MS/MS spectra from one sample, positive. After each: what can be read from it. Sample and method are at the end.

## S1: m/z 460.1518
{"mass": [107.0466, 129.1046, 136.0610, 162.0218, 163.0406, 178.0733, 179.0498, 202.0729, 233.0584, 262.0964, 280.1050, 298.1151, 299.1133, 308.0924], "rel": [127, 66, 808, 54, 68, 264, 85, 68, 76, 112, 217, 999, 123, 75], "annotation": ["C5H5N3+•", "", "C5H6N5+", "C5H8NO3S+", "", "C9H10N2O2+•", "", "", "", "", "", "", "", "C15H18NO4S+"]}
Interpretation: C17H26N5O8S+; most likely C17H25N5O8S as [M+H]+. No structure assigned. RT = 63 s.
Ranked candidates for C17H25N5O8S [M+H]+: CSCC1OC(n2cnc3c(NCC(=O)C(O)C(O)C(O)CO)ncnc32)C(O)C1O (in silico) (20%); something else (80%)

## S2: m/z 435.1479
{"mass": [139.0376, 157.0117, 191.0294, 199.0573, 203.0524, 205.0458, 255.0838, 256.0804, 257.0880, 259.1155, 260.1207, 273.0941, 274.0967, 435.1467], "rel": [88, 44, 34, 295, 126, 33, 484, 184, 44, 303, 57, 999, 90, 758], "annotation": ["C7H7O3+", "C6H5O5+", "", "C7H12NaO5+", "C6H12NaO6+", "", "C10H16NaO6+", "", "", "", "", "C10H18NaO7+", "", "precursor"]}
Interpretation: C16H28NaO12+; most likely C16H28O12 as [M+Na]+. No structure assigned. RT = 74 s

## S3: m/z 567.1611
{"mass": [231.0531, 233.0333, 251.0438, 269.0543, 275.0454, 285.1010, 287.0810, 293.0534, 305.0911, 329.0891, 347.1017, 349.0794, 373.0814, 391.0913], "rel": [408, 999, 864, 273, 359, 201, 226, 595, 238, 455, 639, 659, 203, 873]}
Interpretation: Not annotated. RT = 78 s

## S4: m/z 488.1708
{"mass": [119.0500, 137.0592, 138.0639, 151.0751, 162.0218, 179.0470, 181.0856, 182.0881, 233.0629, 245.0634, 291.0647, 308.0925, 309.0942, 314.0957], "rel": [170, 973, 108, 999, 449, 504, 737, 94, 409, 90, 93, 299, 104, 92], "annotation": ["", "C8H9O2+", "", "C9H11O2+", "C5H8NO3S+", "", "C10H13O3+", "", "", "", "", "", "", "C12H16N3O7+"]}
Interpretation: C20H30N3O9S+; most likely C20H29N3O9S as [M+H]+. No structure assigned. RT = 79 s.
Ranked candidates for C20H29N3O9S [M+H]+: COc1cc(C(CCO)SCC(NC(=O)CCC(N)C(=O)O)C(=O)NCC(=O)O)ccc1O (in silico) (18%); COc1cc(CC(CO)SCC(NC(=O)CCC(N)C(=O)O)C(=O)NCC(=O)O)ccc1O (6%); something else (76%)

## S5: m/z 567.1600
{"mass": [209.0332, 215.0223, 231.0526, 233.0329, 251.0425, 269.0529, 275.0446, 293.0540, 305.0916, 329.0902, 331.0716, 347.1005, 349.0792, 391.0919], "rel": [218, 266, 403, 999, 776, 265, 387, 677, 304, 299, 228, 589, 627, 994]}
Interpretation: Unknown. RT = 79 s

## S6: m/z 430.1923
{"mass": [85.0281, 97.0280, 99.0455, 109.0280, 127.0386, 128.0441, 143.0760, 145.0476, 167.0702, 215.0904, 215.1407, 233.1015, 255.0861, 273.0955], "rel": [88, 179, 239, 246, 999, 88, 55, 186, 54, 493, 82, 391, 115, 301], "annotation": ["C4H5O2+", "C5H5O2+", "", "C6H5O2+", "C6H7O3+", "", "", "", "C9H11O3+", "C10H15O5+", "C15H19O+", "C10H17O6+", "", ""]}
Interpretation: C16H32NO12+; most likely C16H28O12 as [M+NH4]+. No structure assigned. RT = 81 s.
Ranked candidates for C16H28O12 [M+NH4]+: CC(C)C(=O)OCC1OC(OC2OC(CO)C(O)C(O)C2O)C(O)C(O)C1O (12%); CC(C)C(=O)OC1C(OC2OC(CO)C(O)C(O)C2O)OC(CO)C(O)C1O (10%); CC(C)C(=O)OCC1(OC2OC(CO)C(O)C(O)C2O)OC(CO)C(O)C1O (8%); CC(C)C(=O)OC1C(CO)OC(OC2(CO)OC(CO)C(O)C2O)C(O)C1O (8%); CCCC(=O)OCC1OC(OC2(CO)OC(CO)C(O)C2O)C(O)C(O)C1O (8%); something else (54%)

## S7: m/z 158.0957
{"mass": [91.0543, 115.0553, 116.0611, 117.0563, 118.0649, 130.0632, 142.0635, 143.0728, 144.0749, 156.0797, 158.0968], "rel": [71, 251, 80, 141, 48, 108, 167, 999, 110, 71, 187], "annotation": ["C7H7+", "", "", "C8H7N+•", "C8H8N+", "", "C10H8N+", "C10H9N+•", "", "", "precursor"]}
Interpretation: The ion is C11H12N+. May be an in-source fragment. RT = 112 s

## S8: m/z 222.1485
{"mass": [103.0532, 116.0604, 117.0691, 131.0488, 132.0523, 137.0597, 144.0567, 145.0641, 149.0593, 150.0628, 162.0648, 163.0746, 187.1111, 205.1218], "rel": [265, 76, 185, 746, 88, 209, 87, 395, 999, 95, 121, 220, 62, 234], "annotation": ["C8H7+", "", "C9H9+", "", "", "C8H9O2+", "", "C10H9O+", "C9H9O2+", "", "", "C10H11O2+", "C13H15O+", "C13H17O2+"]}
Interpretation: The ion is C13H20NO2+. Class: Tetrahydroisoquinolines. RT = 113 s

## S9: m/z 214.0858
{"mass": [144.0815, 154.0636, 167.0724, 168.0811, 169.0862, 172.0819], "rel": [91, 340, 216, 999, 192, 55], "annotation": ["", "C11H8N+", "C12H9N+•", "C12H10N+", "", ""]}
Interpretation: C13H12NO2+; most likely C13H11NO2 as [M+H]+. No structure assigned. RT = 114 s.
Ranked candidates for C13H11NO2 [M+H]+: 5-(1H-indol-3-yl)penta-2,4-dienoic acid, O=C(O)C=CC=Cc1c[nH]c2ccccc12 (7%); 2-(3H-pyrrolo[1,2-a]indol-3-yl)acetic acid, O=C(O)CC1C=Cn2c1cc1ccccc12 (5%); something else (88%)

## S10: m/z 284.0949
{"mass": [103.0542, 104.0580, 118.0601, 120.0788, 131.0486, 132.0529, 133.0553, 144.0790, 146.0585, 163.0760, 189.0425], "rel": [175, 10, 10, 11, 999, 73, 15, 15, 28, 139, 10], "annotation": ["C8H7+", "", "", "", "C9H7O+", "", "", "", "", "", ""]}
Interpretation: The ion is C13H18NO4S+. RT = 168 s

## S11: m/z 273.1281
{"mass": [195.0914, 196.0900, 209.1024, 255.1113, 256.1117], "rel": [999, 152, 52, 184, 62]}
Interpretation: No confident match or formula. RT = 171 s

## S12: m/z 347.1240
{"mass": [193.0779, 195.0921, 211.0848, 212.0916, 222.0794, 239.0796, 265.0969, 283.1065, 293.0912, 301.1178, 311.1023, 329.1137, 331.1248, 347.1204], "rel": [229, 390, 999, 233, 206, 366, 381, 572, 308, 714, 806, 865, 256, 279], "annotation": ["", "C13H11N2+", "C13H11N2O+", "C10H14NO4+", "", "C14H11N2O2+", "C16H13N2O2+", "C16H15N2O3+", "C17H13N2O3+", "C16H17N2O4+", "C17H15N2O4+", "C17H17N2O5+", "", "precursor"]}
Interpretation: C17H19N2O6+; most likely C17H18N2O6 as [M+H]+. No structure assigned. RT = 174 s.
Ranked candidates for C17H18N2O6 [M+H]+: O=C(O)c1cc2c([nH]c3ccccc32)c(C(O)CC(O)C(O)CO)n1 (in silico) (14%); something else (86%)

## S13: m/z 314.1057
{"mass": [103.0550, 105.0696, 106.0727, 115.0536, 118.0405, 131.0481, 133.0642, 134.0675, 143.0590, 161.0591, 162.0629, 193.0856, 194.0884], "rel": [16, 181, 13, 43, 16, 19, 467, 40, 59, 999, 96, 238, 19], "annotation": ["", "C8H9+", "", "C9H7+", "", "", "C9H9O+", "", "", "C10H9O2+", "", "C11H13O3+", ""]}
Interpretation: The ion is C14H20NO5S+. RT = 186 s

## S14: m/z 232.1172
{"mass": [70.0299, 71.0861, 74.0236, 84.0827, 88.0399, 98.9751, 99.0804, 110.9732, 116.0344, 116.1070, 117.0929, 134.0046, 134.0445, 150.0428], "rel": [73, 98, 361, 35, 706, 40, 147, 42, 603, 106, 33, 37, 999, 33], "annotation": ["", "C5H11+", "C2H4NO2+", "", "C3H6NO2+", "", "C6H11O+", "", "C4H6NO3+", "C6H14NO+", "", "", "C4H8NO4+", ""]}
Interpretation: [M+H]+, C10H17NO5, CCCCCC(=O)NC(CC(=O)O)C(=O)O, Asp-C6:0 [level 2]. RT = 197 s

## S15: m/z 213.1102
{"mass": [79.0544, 91.0543, 103.0528, 105.0452, 105.0698, 107.0484, 123.0436, 135.0804, 137.0600, 147.0439, 151.0366, 167.0688, 195.0907, 196.0938], "rel": [78, 124, 143, 75, 86, 306, 170, 138, 72, 72, 92, 999, 489, 77], "annotation": ["C6H7+", "C7H7+", "C8H7+", "", "C8H9+", "C7H7O+", "C7H7O2+", "C9H11O+", "C8H9O2+", "C9H7O2+", "", "C9H11O3+", "", ""]}
Interpretation: C11H17O4+; most likely C11H16O4 as [M+H]+. No structure assigned. Class: Phenols. RT = 207 s

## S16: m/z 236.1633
{"mass": [103.0531, 117.0700, 123.0455, 131.0476, 131.0841, 137.0595, 145.0639, 149.0586, 150.0635, 159.0802, 162.0644, 163.0742, 219.1373, 236.1604], "rel": [185, 215, 80, 551, 74, 178, 413, 999, 73, 78, 88, 431, 198, 65], "annotation": ["C8H7+", "C9H9+", "", "", "C10H11+", "C8H9O2+", "", "C9H9O2+", "", "C11H11O+", "", "C10H11O2+", "C14H19O2+", ""]}
Interpretation: The ion is C14H22NO2+. RT = 208 s

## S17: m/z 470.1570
{"mass": [103.0538, 130.0481, 131.0480, 132.0515, 144.0084, 162.0212, 163.0744, 164.0771, 179.0469, 180.0488, 233.0571, 245.0568, 291.0613, 308.0886], "rel": [97, 28, 999, 107, 22, 124, 262, 28, 187, 17, 79, 21, 21, 120], "annotation": ["C8H7+", "", "C9H7O+", "", "", "C5H8NO3S+", "C10H11O2+", "", "", "", "", "", "", ""]}
Interpretation: C20H28N3O8S+; most likely C20H27N3O8S as [M+H]+. No structure assigned. RT = 212 s.
Ranked candidates for C20H27N3O8S [M+H]+: COc1cc(C=CCSCC(NC(=O)CCC(N)C(=O)O)C(=O)NCC(=O)O)ccc1O (23%); COc1cc(C=CCNC(CCC(=O)NC(CS)C(=O)NCC(=O)O)C(=O)O)ccc1O (in silico) (5%); something else (72%)

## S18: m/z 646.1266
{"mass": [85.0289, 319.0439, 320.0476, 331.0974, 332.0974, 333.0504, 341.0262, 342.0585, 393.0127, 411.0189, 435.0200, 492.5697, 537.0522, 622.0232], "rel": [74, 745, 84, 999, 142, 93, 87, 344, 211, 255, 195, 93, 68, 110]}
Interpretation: No annotation. RT = 212 s

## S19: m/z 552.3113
{"mass": [86.0961, 110.0702, 143.1169, 156.0756, 157.0785, 171.0743, 251.1475, 256.1642, 257.1665, 269.1589, 270.1633, 284.1591, 285.1621, 552.3118], "rel": [220, 213, 100, 999, 77, 86, 46, 325, 48, 370, 65, 365, 57, 374], "annotation": ["C5H12N+", "C5H8N3+", "C7H15N2O+", "C6H10N3O2+", "", "", "", "C12H22N3O3+", "", "", "", "", "", "precursor"]}
Interpretation: C25H42N7O7+; most likely C25H41N7O7 as [M+H]+. No structure assigned. RT = 215 s

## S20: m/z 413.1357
{"mass": [84.0439, 86.0946, 103.0528, 110.0712, 120.0782, 122.0255, 129.1021, 130.0493, 131.0480, 132.0517, 163.0722, 188.0345, 234.0388, 251.0692], "rel": [35, 29, 104, 23, 52, 81, 51, 29, 999, 110, 111, 33, 28, 59], "annotation": ["C4H6NO+", "", "C8H7+", "", "", "C3H8NO2S+", "", "C5H8NO3+", "C9H7O+", "", "", "C10H6NO3+", "C11H8NO5+", ""]}
Interpretation: Level 3: C18H24N2O7S | [M+H]+ | COc1cc(C=CCNC(CCC(=O)NC(CS)C(=O)O)C(=O)O)ccc1O or isomer. RT = 217 s

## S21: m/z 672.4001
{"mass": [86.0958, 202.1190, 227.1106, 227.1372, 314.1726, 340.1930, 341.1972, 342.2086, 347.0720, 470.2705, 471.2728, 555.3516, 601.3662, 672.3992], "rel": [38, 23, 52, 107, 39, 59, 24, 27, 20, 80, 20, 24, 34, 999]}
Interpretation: Unassigned. RT = 231 s

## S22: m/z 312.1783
{"mass": [81.0696, 95.0856, 110.0225, 128.0323, 137.1312, 138.1341, 140.0331, 158.0432, 176.0539, 188.0537, 238.1420, 252.1604, 284.1805, 312.1777], "rel": [185, 221, 59, 146, 999, 92, 219, 285, 227, 139, 115, 52, 57, 842], "annotation": ["C6H9+", "C7H11+", "C5H4NO2+", "", "C10H17+", "", "C6H6NO3+", "C6H8NO4+", "C6H10NO5+", "C7H10NO5+", "C13H20NO3+", "", "", "precursor"]}
Interpretation: C16H26NO5+; most likely C16H25NO5 as [M+H]+. No structure assigned. RT = 243 s

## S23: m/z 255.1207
{"mass": [103.0533, 105.0691, 107.0487, 123.0439, 131.0464, 135.0793, 139.0353, 151.0396, 152.0446, 163.0738, 167.0695, 168.0719, 180.0759, 195.1009], "rel": [44, 56, 223, 107, 47, 182, 44, 42, 50, 94, 999, 95, 63, 41], "annotation": ["C8H7+", "C8H9+", "C7H7O+", "C7H7O2+", "", "C9H11O+", "", "", "", "C10H11O2+", "C9H11O3+", "", "", "C11H15O3+"]}
Interpretation: C13H19O5+; most likely C13H18O5 as [M+H]+. No structure assigned. RT = 287 s.
Ranked candidates for C13H18O5 [M+H]+: COc1cc(CCCOC(C)=O)cc(OC)c1O (in silico) (19%); something else (81%)

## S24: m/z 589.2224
{"mass": [185.0390, 189.0485, 216.0753, 217.0806, 325.0770, 379.1343, 380.1362, 395.1309, 396.1330, 427.1683, 558.0044, 589.2210], "rel": [48, 51, 172, 73, 43, 84, 52, 92, 44, 72, 50, 999], "annotation": ["", "", "C11H13NaO3+•", "", "C11H17O11+", "", "", "", "", "C22H28NaO7+", "", "precursor"]}
Interpretation: C28H38NaO12+; most likely C28H38O12 as [M+Na]+. No structure assigned. RT = 300 s

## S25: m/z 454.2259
{"mass": [85.0262, 85.0637, 127.0077, 141.0175, 145.0169, 159.0263, 159.1008, 160.1037, 163.0263, 181.0386, 233.0680, 243.1562, 251.0777, 351.1303], "rel": [31, 73, 54, 100, 74, 67, 999, 93, 99, 106, 62, 227, 109, 37], "annotation": ["", "C5H9O+", "", "C6H5O4+", "", "", "C8H15O3+", "", "", "", "", "C13H23O4+", "", ""]}
Interpretation: C19H36NO11+; most likely C19H32O11 as [M+NH4]+. No structure assigned. RT = 302 s

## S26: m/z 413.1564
{"mass": [201.0504, 216.0740, 217.0769, 234.0824, 413.1534], "rel": [71, 999, 125, 34, 482], "annotation": ["C10H10NaO3+", "C11H13NaO3+•", "", "", "precursor"]}
Interpretation: C21H26NaO7+; most likely C21H26O7 as [M+Na]+. No structure assigned. RT = 322 s.
Ranked candidates for C21H26O7 [M+Na]+: C=CCc1cc(OC)c(OC(CO)C(O)c2ccc(O)c(OC)c2)c(OC)c1 (in silico) (7%); C=CCc1cc(OC)c(OC(C)C(O)c2cc(O)c(O)c(OC)c2)c(OC)c1 (in silico) (6%); something else (87%)

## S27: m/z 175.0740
{"mass": [77.0377, 79.0548, 103.0534, 105.0420, 105.0690, 106.0728, 115.0545, 131.0469, 133.0640, 134.0662], "rel": [42, 135, 147, 128, 563, 46, 142, 116, 999, 57], "annotation": ["C6H5+", "C6H7+", "C8H7+", "", "C8H9+", "", "C9H7+", "", "C9H9O+", ""]}
Interpretation: The ion is C11H11O2+. RT = 340 s

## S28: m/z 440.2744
{"mass": [86.0963, 104.1065, 124.9994, 166.0579, 184.0720, 185.0763, 231.0966, 232.0994, 257.2076, 422.2640, 440.2734], "rel": [36, 153, 73, 31, 999, 65, 192, 32, 57, 21, 110], "annotation": ["", "C5H14NO+", "C2H6O4P+", "", "C5H15NO4P+", "", "C7H20O6P+", "", "", "", "precursor"]}
Interpretation: Lipid: LPC 12:0 (C20H42NO7P, [M+H]+). Branching and the place of the chain on the backbone are not determined. RT = 350 s

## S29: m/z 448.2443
{"mass": [81.0695, 93.0700, 95.0845, 105.0711, 121.1003, 133.1010, 188.1434, 276.2291, 307.2254, 308.2309, 309.2285, 390.1899], "rel": [70, 100, 61, 101, 43, 47, 182, 101, 999, 144, 50, 70], "annotation": ["C6H9+", "C7H9+", "C7H11+", "", "C9H13+", "C10H13+", "C13H18N+", "C18H30NO+", "C19H31O3+", "", "", ""]}
Interpretation: Fragments are those of a lysophosphatidylethanolamine. Mass fits LPE 16:3, C21H38NO7P, as [M+H]+. The chain is known only by its carbons and double bonds. RT = 354 s

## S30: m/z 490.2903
{"mass": [86.0958, 104.1061, 124.9983, 166.0628, 184.0722, 185.0751, 203.0514, 258.1102, 265.0953, 307.2258, 308.1288, 472.2799, 490.2904], "rel": [40, 189, 83, 12, 999, 70, 15, 18, 10, 43, 12, 38, 194], "annotation": ["C5H12N+", "C5H14NO+", "C2H6O4P+", "", "C5H15NO4P+", "", "", "", "", "C19H31O3+", "", "", "precursor"]}
Interpretation: Lipid: LPC 16:3 (C24H44NO7P, [M+H]+). The chain is known only by its carbons and double bonds. RT = 362 s

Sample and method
Source given for the study: food metagenome
Instrument: maXis
Preparation in this study: Food samples extracted following Global FoodOmics protocol; analysed by untargeted LC-MS/MS on a maXis qTOF instrument; injection volume and dilution vary.
Method: dilution 1x
Material: baby food mashed banana
Title: GFOP - subsets - Qemistree
